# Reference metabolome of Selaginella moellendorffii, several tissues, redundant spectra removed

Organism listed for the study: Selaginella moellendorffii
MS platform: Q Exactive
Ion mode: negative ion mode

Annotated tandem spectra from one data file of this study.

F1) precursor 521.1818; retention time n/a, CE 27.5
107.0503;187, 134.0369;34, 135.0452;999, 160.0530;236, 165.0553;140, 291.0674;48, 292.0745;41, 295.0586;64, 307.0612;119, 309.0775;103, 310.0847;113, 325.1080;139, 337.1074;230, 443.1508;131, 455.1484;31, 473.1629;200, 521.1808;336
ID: Ion C29H29O9-, likely [M-H]- of C29H30O9; structure open. Estimated probability 0.97.
Assigned peaks: m/z 107.0503 C7H7O- | m/z 135.0452 C8H7O2- | m/z 160.0530 C10H8O2-• | m/z 165.0553 C9H9O3- | m/z 291.0674 C18H11O4- | m/z 307.0612 C18H11O5- | m/z 309.0775 C18H13O5- | m/z 310.0847 C18H14O5-• | m/z 325.1080 C19H17O5- | m/z 443.1508 C27H23O6- | m/z 473.1629 C28H25O7- | m/z 521.1808 C29H29O9- precursor

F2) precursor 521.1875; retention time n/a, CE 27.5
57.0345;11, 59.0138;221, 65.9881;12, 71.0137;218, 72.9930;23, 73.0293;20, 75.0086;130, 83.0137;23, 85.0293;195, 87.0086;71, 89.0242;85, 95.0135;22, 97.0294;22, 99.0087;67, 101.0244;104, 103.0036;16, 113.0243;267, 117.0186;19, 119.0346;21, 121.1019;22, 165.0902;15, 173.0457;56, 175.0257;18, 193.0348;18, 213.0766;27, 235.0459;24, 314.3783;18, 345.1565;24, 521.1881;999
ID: Composition C22H33O14-; not identified further. Estimated probability 1.00.
Assigned peaks: m/z 57.0345 C3H5O- | m/z 59.0138 C2H3O2- | m/z 71.0137 C3H3O2- | m/z 72.9930 C2HO3- | m/z 73.0293 C3H5O2- | m/z 75.0086 C2H3O3- | m/z 83.0137 C4H3O2- | m/z 85.0293 C4H5O2- | m/z 87.0086 C3H3O3- | m/z 89.0242 C3H5O3- | m/z 95.0135 C5H3O2- | m/z 97.0294 C5H5O2- | m/z 99.0087 C4H3O3- | m/z 101.0244 C4H5O3- | m/z 103.0036 C3H3O4- | m/z 113.0243 C5H5O3- | m/z 117.0186 C4H5O4- | m/z 119.0346 C4H7O4- | m/z 121.1019 C9H13- | m/z 173.0457 C7H9O5- | m/z 175.0257 C6H7O6- | m/z 193.0348 C6H9O7- | m/z 213.0766 C10H13O5- | m/z 235.0459 C8H11O8- | m/z 345.1565 C16H25O8- | m/z 521.1881 C22H33O14- precursor

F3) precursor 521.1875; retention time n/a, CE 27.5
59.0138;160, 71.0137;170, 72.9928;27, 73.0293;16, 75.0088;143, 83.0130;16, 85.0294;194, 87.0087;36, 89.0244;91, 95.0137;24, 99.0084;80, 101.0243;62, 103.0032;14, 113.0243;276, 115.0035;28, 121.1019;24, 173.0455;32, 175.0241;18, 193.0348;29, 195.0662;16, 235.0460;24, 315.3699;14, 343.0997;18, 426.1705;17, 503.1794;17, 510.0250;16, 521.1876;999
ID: Ion C22H33O14-, likely [M-H]- of C22H34O14; structure open. Estimated probability 0.99.
Assigned peaks: m/z 59.0138 C2H3O2- | m/z 71.0137 C3H3O2- | m/z 72.9928 C2HO3- | m/z 73.0293 C3H5O2- | m/z 75.0088 C2H3O3- | m/z 83.0130 C4H3O2- | m/z 85.0294 C4H5O2- | m/z 87.0087 C3H3O3- | m/z 89.0244 C3H5O3- | m/z 95.0137 C5H3O2- | m/z 99.0084 C4H3O3- | m/z 101.0243 C4H5O3- | m/z 103.0032 C3H3O4- | m/z 113.0243 C5H5O3- | m/z 115.0035 C4H3O4- | m/z 121.1019 C9H13- | m/z 173.0455 C7H9O5- | m/z 193.0348 C6H9O7- | m/z 195.0662 C10H11O4- | m/z 235.0460 C8H11O8- | m/z 503.1794 C22H31O13- | m/z 521.1876 C22H33O14- precursor

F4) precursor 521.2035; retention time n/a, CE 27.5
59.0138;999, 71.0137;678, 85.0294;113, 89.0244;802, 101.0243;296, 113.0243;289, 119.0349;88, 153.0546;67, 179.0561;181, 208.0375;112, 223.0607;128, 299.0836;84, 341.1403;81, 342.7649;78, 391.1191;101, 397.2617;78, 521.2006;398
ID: Ion C26H33O11-, likely [M-H]- of C26H34O11; structure open. Likely class: Lignan glycosides. Estimated probability 0.96.
Assigned peaks: m/z 59.0138 C2H3O2- | m/z 71.0137 C3H3O2- | m/z 85.0294 C4H5O2- | m/z 89.0244 C3H5O3- | m/z 101.0243 C4H5O3- | m/z 113.0243 C5H5O3- | m/z 119.0349 C4H7O4- | m/z 179.0561 C6H11O6- | m/z 208.0375 C10H8O5-• | m/z 223.0607 C11H11O5- | m/z 341.1403 C20H21O5- | m/z 391.1191 C23H19O6- | m/z 521.2006 C26H33O11- precursor

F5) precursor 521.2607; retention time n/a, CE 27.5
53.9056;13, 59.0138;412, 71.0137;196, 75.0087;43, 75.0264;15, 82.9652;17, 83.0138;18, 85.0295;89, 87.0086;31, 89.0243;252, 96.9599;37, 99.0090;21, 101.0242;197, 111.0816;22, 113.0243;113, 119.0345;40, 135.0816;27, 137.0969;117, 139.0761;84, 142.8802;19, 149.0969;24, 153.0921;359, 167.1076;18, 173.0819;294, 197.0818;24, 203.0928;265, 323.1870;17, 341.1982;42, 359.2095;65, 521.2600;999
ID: Composition C24H41O12-; not identified further. Likely class: Fatty Acyls. Estimated probability 0.99.
Assigned peaks: m/z 59.0138 C2H3O2- | m/z 71.0137 C3H3O2- | m/z 75.0087 C2H3O3- | m/z 83.0138 C4H3O2- | m/z 85.0295 C4H5O2- | m/z 87.0086 C3H3O3- | m/z 89.0243 C3H5O3- | m/z 99.0090 C4H3O3- | m/z 101.0242 C4H5O3- | m/z 111.0816 C7H11O- | m/z 113.0243 C5H5O3- | m/z 119.0345 C4H7O4- | m/z 135.0816 C9H11O- | m/z 137.0969 C9H13O- | m/z 139.0761 C8H11O2- | m/z 149.0969 C10H13O- | m/z 153.0921 C9H13O2- | m/z 167.1076 C10H15O2- | m/z 173.0819 C8H13O4- | m/z 197.0818 C10H13O4- | m/z 203.0928 C9H15O5- | m/z 323.1870 C18H27O5- | m/z 341.1982 C18H29O6- | m/z 359.2095 C18H31O7- | m/z 521.2600 C24H41O12- precursor

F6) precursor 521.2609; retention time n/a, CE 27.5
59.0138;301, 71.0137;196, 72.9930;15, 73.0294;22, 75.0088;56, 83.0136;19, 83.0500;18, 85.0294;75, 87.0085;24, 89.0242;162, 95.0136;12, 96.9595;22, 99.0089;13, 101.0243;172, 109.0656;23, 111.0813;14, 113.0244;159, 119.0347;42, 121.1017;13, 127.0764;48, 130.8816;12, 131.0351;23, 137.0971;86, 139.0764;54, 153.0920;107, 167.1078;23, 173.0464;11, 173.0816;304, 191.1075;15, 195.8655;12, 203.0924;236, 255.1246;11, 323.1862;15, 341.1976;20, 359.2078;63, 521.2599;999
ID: Composition C24H41O12-; not identified further. Likely class: Fatty Acyls. Estimated probability 0.99.
Assigned peaks: m/z 59.0138 C2H3O2- | m/z 71.0137 C3H3O2- | m/z 72.9930 C2HO3- | m/z 73.0294 C3H5O2- | m/z 75.0088 C2H3O3- | m/z 83.0136 C4H3O2- | m/z 83.0500 C5H7O- | m/z 85.0294 C4H5O2- | m/z 87.0085 C3H3O3- | m/z 89.0242 C3H5O3- | m/z 99.0089 C4H3O3- | m/z 101.0243 C4H5O3- | m/z 109.0656 C7H9O- | m/z 111.0813 C7H11O- | m/z 113.0244 C5H5O3- | m/z 119.0347 C4H7O4- | m/z 121.1017 C9H13- | m/z 127.0764 C7H11O2- | m/z 131.0351 C5H7O4- | m/z 137.0971 C9H13O- | m/z 139.0764 C8H11O2- | m/z 153.0920 C9H13O2- | m/z 167.1078 C10H15O2- | m/z 173.0816 C8H13O4- | m/z 191.1075 C12H15O2- | m/z 203.0924 C9H15O5- | m/z 323.1862 C18H27O5- | m/z 341.1976 C18H29O6- | m/z 359.2078 C18H31O7- | m/z 521.2599 C24H41O12- precursor

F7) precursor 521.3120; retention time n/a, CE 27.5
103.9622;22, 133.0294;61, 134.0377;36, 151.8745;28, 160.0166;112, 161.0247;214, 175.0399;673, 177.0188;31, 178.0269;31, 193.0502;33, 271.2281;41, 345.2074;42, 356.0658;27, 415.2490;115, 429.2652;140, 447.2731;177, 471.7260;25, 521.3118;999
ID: Composition C29H45O8-; not identified further. Likely class: Cinnamic acids and derivatives. Estimated probability 1.00.
Assigned peaks: m/z 133.0294 C8H5O2- | m/z 161.0247 C9H5O3- | m/z 175.0399 C10H7O3- | m/z 177.0188 C9H5O4- | m/z 193.0502 C10H9O4- | m/z 271.2281 C16H31O3- | m/z 345.2074 C21H29O4- | m/z 415.2490 C25H35O5- | m/z 429.2652 C26H37O5- | m/z 521.3118 C29H45O8- precursor

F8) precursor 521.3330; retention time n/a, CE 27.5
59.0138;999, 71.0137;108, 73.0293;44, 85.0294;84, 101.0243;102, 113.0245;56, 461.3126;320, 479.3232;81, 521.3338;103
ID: Composition C26H49O10-; not identified further. Estimated probability 0.99.
Assigned peaks: m/z 59.0138 C2H3O2- | m/z 71.0137 C3H3O2- | m/z 73.0293 C3H5O2- | m/z 85.0294 C4H5O2- | m/z 101.0243 C4H5O3- | m/z 113.0245 C5H5O3- | m/z 461.3126 C24H45O8- | m/z 479.3232 C24H47O9- | m/z 521.3338 C26H49O10- precursor

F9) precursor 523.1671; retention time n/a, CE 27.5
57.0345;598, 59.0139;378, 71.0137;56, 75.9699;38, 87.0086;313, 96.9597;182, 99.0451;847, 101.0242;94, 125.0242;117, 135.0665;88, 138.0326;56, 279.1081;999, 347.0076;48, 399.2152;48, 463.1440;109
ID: Best ion formula, uncertain: C21H31O15-. Estimated probability 0.85.
Assigned peaks: m/z 57.0345 C3H5O- | m/z 59.0139 C2H3O2- | m/z 71.0137 C3H3O2- | m/z 87.0086 C3H3O3- | m/z 99.0451 C5H7O2- | m/z 101.0242 C4H5O3- | m/z 125.0242 C6H5O3- | m/z 135.0665 C5H11O4- | m/z 279.1081 C11H19O8-

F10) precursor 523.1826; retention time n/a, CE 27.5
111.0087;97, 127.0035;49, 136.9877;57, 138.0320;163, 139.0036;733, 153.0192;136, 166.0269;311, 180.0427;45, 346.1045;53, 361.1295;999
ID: Best ion formula, uncertain: C25H31O12-. Estimated probability 0.82.
Assigned peaks: m/z 111.0087 C5H3O3- | m/z 127.0035 C5H3O4- | m/z 138.0320 C7H6O3-• | m/z 153.0192 C7H5O4- | m/z 166.0269 C8H6O4-• | m/z 361.1295 C19H21O7-

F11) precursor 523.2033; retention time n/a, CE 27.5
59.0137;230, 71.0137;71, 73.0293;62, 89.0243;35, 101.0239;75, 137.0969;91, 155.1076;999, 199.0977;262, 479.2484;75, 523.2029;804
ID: Composition C22H35O14-; not identified further. Likely class: Saccharolipids. Estimated probability 1.00.
Assigned peaks: m/z 59.0137 C2H3O2- | m/z 71.0137 C3H3O2- | m/z 73.0293 C3H5O2- | m/z 101.0239 C4H5O3- | m/z 137.0969 C9H13O- | m/z 155.1076 C9H15O2- | m/z 199.0977 C10H15O4- | m/z 523.2029 C22H35O14- precursor

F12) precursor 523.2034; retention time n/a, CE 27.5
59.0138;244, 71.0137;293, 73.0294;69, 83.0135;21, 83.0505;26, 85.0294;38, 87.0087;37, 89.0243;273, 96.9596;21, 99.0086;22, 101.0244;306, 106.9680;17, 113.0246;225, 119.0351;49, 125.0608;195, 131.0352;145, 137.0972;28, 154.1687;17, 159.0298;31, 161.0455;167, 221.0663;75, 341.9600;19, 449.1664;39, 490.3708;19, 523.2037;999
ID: Composition C22H35O14-; not identified further. Estimated probability 1.00.
Assigned peaks: m/z 59.0138 C2H3O2- | m/z 71.0137 C3H3O2- | m/z 73.0294 C3H5O2- | m/z 83.0135 C4H3O2- | m/z 83.0505 C5H7O- | m/z 85.0294 C4H5O2- | m/z 87.0087 C3H3O3- | m/z 89.0243 C3H5O3- | m/z 99.0086 C4H3O3- | m/z 101.0244 C4H5O3- | m/z 113.0246 C5H5O3- | m/z 119.0351 C4H7O4- | m/z 125.0608 C7H9O2- | m/z 131.0352 C5H7O4- | m/z 137.0972 C9H13O- | m/z 159.0298 C6H7O5- | m/z 161.0455 C6H9O5- | m/z 221.0663 C8H13O7- | m/z 449.1664 C19H29O12- | m/z 523.2037 C22H35O14- precursor

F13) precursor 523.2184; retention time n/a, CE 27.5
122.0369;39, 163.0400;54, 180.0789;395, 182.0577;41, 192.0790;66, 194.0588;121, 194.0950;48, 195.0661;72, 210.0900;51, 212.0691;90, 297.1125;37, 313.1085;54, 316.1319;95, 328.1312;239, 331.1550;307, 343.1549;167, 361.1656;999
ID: Ion C26H35O11-, likely [M-H]- of C26H36O11; structure open. Estimated probability 0.98.
Assigned peaks: m/z 163.0400 C9H7O3- | m/z 180.0789 C10H12O3-• | m/z 194.0588 C10H10O4-• | m/z 195.0661 C10H11O4- | m/z 313.1085 C18H17O5- | m/z 328.1312 C19H20O5-• | m/z 331.1550 C19H23O5- | m/z 343.1549 C20H23O5- | m/z 361.1656 C20H25O6-

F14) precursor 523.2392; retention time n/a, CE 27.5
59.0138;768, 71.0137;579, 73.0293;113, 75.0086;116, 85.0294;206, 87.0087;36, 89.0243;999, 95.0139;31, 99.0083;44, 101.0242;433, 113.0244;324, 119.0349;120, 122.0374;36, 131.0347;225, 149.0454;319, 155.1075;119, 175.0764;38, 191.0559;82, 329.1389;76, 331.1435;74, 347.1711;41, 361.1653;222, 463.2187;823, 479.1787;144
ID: Ion C23H39O13-, likely [M+CH3COO]- of C21H36O11; structure open. Estimated probability 0.90.
Assigned peaks: m/z 59.0138 C2H3O2- | m/z 71.0137 C3H3O2- | m/z 73.0293 C3H5O2- | m/z 75.0086 C2H3O3- | m/z 85.0294 C4H5O2- | m/z 89.0243 C3H5O3- | m/z 99.0083 C4H3O3- | m/z 101.0242 C4H5O3- | m/z 113.0244 C5H5O3- | m/z 119.0349 C4H7O4- | m/z 131.0347 C5H7O4- | m/z 149.0454 C5H9O5- | m/z 155.1075 C9H15O2- | m/z 191.0559 C7H11O6- | m/z 347.1711 C16H27O8- | m/z 361.1653 C20H25O6- | m/z 463.2187 C21H35O11- | m/z 479.1787 C20H31O13-

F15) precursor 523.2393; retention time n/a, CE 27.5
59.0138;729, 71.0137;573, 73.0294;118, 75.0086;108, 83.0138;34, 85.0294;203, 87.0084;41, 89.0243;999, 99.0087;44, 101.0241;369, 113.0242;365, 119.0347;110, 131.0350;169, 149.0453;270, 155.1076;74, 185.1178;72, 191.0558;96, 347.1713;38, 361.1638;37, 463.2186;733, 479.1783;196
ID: Composition C23H39O13-; not identified further. Estimated probability 1.00.
Assigned peaks: m/z 59.0138 C2H3O2- | m/z 71.0137 C3H3O2- | m/z 73.0294 C3H5O2- | m/z 75.0086 C2H3O3- | m/z 85.0294 C4H5O2- | m/z 87.0084 C3H3O3- | m/z 89.0243 C3H5O3- | m/z 99.0087 C4H3O3- | m/z 101.0241 C4H5O3- | m/z 113.0242 C5H5O3- | m/z 119.0347 C4H7O4- | m/z 131.0350 C5H7O4- | m/z 149.0453 C5H9O5- | m/z 155.1076 C9H15O2- | m/z 185.1178 C10H17O3- | m/z 191.0558 C7H11O6- | m/z 463.2186 C21H35O11- | m/z 479.1783 C20H31O13-

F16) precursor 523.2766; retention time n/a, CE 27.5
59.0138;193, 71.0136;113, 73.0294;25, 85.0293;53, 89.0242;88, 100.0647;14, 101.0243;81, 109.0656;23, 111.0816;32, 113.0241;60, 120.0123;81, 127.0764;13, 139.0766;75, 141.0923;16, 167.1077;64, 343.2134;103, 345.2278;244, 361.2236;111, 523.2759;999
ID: Composition C24H43O12-; not identified further. Estimated probability 0.96.
Assigned peaks: m/z 59.0138 C2H3O2- | m/z 71.0136 C3H3O2- | m/z 73.0294 C3H5O2- | m/z 85.0293 C4H5O2- | m/z 89.0242 C3H5O3- | m/z 101.0243 C4H5O3- | m/z 109.0656 C7H9O- | m/z 111.0816 C7H11O- | m/z 113.0241 C5H5O3- | m/z 127.0764 C7H11O2- | m/z 139.0766 C8H11O2- | m/z 141.0923 C8H13O2- | m/z 167.1077 C10H15O2- | m/z 343.2134 C18H31O6- | m/z 345.2278 C18H33O6- | m/z 361.2236 C18H33O7- | m/z 523.2759 C24H43O12- precursor

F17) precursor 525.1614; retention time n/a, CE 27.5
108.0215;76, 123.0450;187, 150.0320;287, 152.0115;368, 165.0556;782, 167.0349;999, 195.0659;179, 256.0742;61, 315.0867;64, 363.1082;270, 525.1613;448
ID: Ion C24H29O13-, likely [M-H]- of C24H30O13; structure open. Estimated probability 0.99.
Assigned peaks: m/z 123.0450 C7H7O2- | m/z 150.0320 C8H6O3-• | m/z 152.0115 C7H4O4-• | m/z 165.0556 C9H9O3- | m/z 167.0349 C8H7O4- | m/z 195.0659 C10H11O4- | m/z 363.1082 C18H19O8- | m/z 525.1613 C24H29O13- precursor

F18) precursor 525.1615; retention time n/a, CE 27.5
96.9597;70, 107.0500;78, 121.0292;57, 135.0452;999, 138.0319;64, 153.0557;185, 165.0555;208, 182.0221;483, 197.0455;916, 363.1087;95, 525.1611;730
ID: Ion C24H29O13-, likely [M-H]- of C24H30O13; structure open. Estimated probability 0.99.
Assigned peaks: m/z 107.0500 C7H7O- | m/z 121.0292 C7H5O2- | m/z 135.0452 C8H7O2- | m/z 153.0557 C8H9O3- | m/z 165.0555 C9H9O3- | m/z 182.0221 C8H6O5-• | m/z 197.0455 C9H9O5- | m/z 363.1087 C18H19O8- | m/z 525.1611 C24H29O13- precursor
